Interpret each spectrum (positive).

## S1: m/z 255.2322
ABUNDANT	95.0864 [C7H11+] 135.1165 [C10H15+] 219.2115 [C16H27+ (2 H2O lost)] 237.2201 [C16H29O+ (H2O lost)]
LESS ABUNDANT	83.0862 [C6H11+] 97.0646 [C6H9O+] 97.1013 [C7H13+] 111.1164 [C8H15+] 149.1368 163.1481
Interpretation: The ion is C16H31O2+. Confidence 1.00. Eluted at 7.1 min.

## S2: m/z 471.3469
ABUNDANT	187.1477 [C14H19+] 235.1683 [C15H23O2+] 237.1852 [C15H25O2+] 247.1710 407.3311 [C29H43O+ (CH2O2 + H2O lost)] 425.3410 [C29H45O2+ (CH2O2 lost)] 453.3371 [C30H45O3+ (H2O lost)] 471.3452 [C30H47O4+ (precursor)]
LESS ABUNDANT	189.1641 [C14H21+] 426.3482 [C29H46O2+•]
Interpretation: The ion is C30H47O4+. Confidence 1.00. Eluted at 6.0 min.

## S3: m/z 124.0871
ABUNDANT	124.0864 [C6H10N3+ (precursor)]
LOW ABUNDANCE	83.0605 [C4H7N2+ (C2H3N lost)] 84.0452 107.0625
Interpretation: The ion is C6H10N3+. Confidence 1.00. Eluted at 7.8 min.

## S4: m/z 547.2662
ABUNDANT	237.0869 [C11H13N2O4+] 265.0817 [C12H13N2O5+]
LESS ABUNDANT	136.0393 [C7H6NO2+] 164.0342 [C8H6NO3+] 266.0847
LOW ABUNDANCE	137.0412 165.0358 191.0804 [C10H11N2O2+] 238.0932 247.0700
Interpretation: The ion is C28H39N2O9+. Confidence 1.00. Eluted at 6.9 min.

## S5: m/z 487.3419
ABUNDANT	469.3310 [C30H45O4+ (H2O lost)] 487.3415 [C30H47O5+ (precursor)]
LESS ABUNDANT	249.1480 [C15H21O3+] 299.1989 [C20H27O2+] 405.3184 441.3369 [C29H45O3+ (CH2O2 lost)] 451.3184 [C30H43O3+ (2 H2O lost)]
LOW ABUNDANCE	253.1961 [C19H25+] 433.3137 470.3333
Interpretation: C30H47O5+; most likely C30H46O5 as [M+H]+. No structure assigned. Confidence 0.90. Eluted at 4.5 min.
Candidates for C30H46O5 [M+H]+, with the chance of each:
- 0.07 CC1(C(=O)O)CCC2(C)CCC3(C)C(=CC(=O)C4C5(C)CC(O)C(O)C(C)(C)C5CCC43C)C2C1
- 0.05 2-Oxopomolic acid, CC1CCC2(C(=O)O)CCC3(C)C(=CCC4C5(C)CC(=O)C(O)C(C)(C)C5CCC43C)C2C1(C)O
- 0.88 other

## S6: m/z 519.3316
ABUNDANT	483.3108 [C30H43O5+ (2 H2O lost)] 501.3222 [C30H45O6+ (H2O lost)]
LESS ABUNDANT	161.0962 [C11H13O+] 171.1093 173.1298 175.1451 465.3002 [C30H41O4+ (3 H2O lost)] 484.3216 [C30H44O5+•] 502.3216 517.2777
Interpretation: The ion is C30H47O7+. Confidence 0.96. Eluted at 4.4 min.
Candidates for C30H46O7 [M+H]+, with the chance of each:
- 0.14 Ganoderic Acid C2, CC(CC(=O)CC(C)C1CC(O)C2(C)C3=C(C(=O)CC12C)C1(C)CCC(O)C(C)(C)C1CC3O)C(=O)O
- 0.10 CC1(C)CCC2(C(=O)O)CCC3(C)C(=CC(=O)C4C5(C)CC(O)C(O)C(C)(CO)C5CCC43C)C2C1O
- 0.76 other

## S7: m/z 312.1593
ABUNDANT	91.0535 [C7H7+] 169.0650 [C12H9O+] 227.0692 [C14H11O3+ (C5H11N lost)] 312.1575 [C19H22NO3+ (precursor)]
LESS ABUNDANT	86.0977 112.0757 [C6H10NO+] 141.0699 [C11H9+] 197.0598 [C13H9O2+] 199.0704
LOW ABUNDANCE	247.2151
Interpretation: The ion is C19H22NO3+. Likely class: Benzodioxoles. Confidence 0.99. Eluted at 5.5 min.

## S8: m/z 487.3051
ABUNDANT	469.2942 [C29H41O5+ (H2O lost)]
LESS ABUNDANT	119.0857 [C9H11+] 121.1002 [C9H13+] 161.1295 235.1678 [C15H23O2+] 247.1722 423.2885 [C28H39O3+ (CH2O2 + H2O lost)] 441.2960 441.3346 487.3053 [C29H43O6+ (precursor)]
Interpretation: The ion is C29H43O6+. Confidence 0.99. Eluted at 5.3 min.

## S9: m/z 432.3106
ABUNDANT	414.3030 [C26H40NO3+ (H2O lost)] 432.3130 [C26H42NO4+ (precursor)]
LESS ABUNDANT	76.0394 [C2H6NO2+] 187.1449 413.3116
LOW ABUNDANCE	109.1008 [C8H13+] 119.0845 171.1185 412.3210 415.3059
Interpretation: The ion is C26H42NO4+. Confidence 0.99. Eluted at 4.6 min.

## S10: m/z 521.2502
ABUNDANT	237.0873 [C11H13N2O4+] 265.0814 [C12H13N2O5+]
LESS ABUNDANT	136.0394 [C7H6NO2+] 164.0346 [C8H6NO3+] 266.0842
LOW ABUNDANCE	137.0422 165.0402 191.0786 238.0911 247.0706 [C12H11N2O4+]
Interpretation: [M+H]+, C26H36N2O9, CCCCC1C(=O)OC(C)C(NC(=O)c2cccc(NC=O)c2O)C(=O)OC(C)C1OC(=O)CC(C)C, Antimycin A3 [level 2]. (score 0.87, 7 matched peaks). Eluted at 6.6 min.

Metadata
Organism or sample type: Homo sapiens
Instrument: maXis
Study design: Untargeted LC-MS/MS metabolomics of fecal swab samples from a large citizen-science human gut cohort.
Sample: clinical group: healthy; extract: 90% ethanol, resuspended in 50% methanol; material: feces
Title: AmericanGut3K dataset
MassIVE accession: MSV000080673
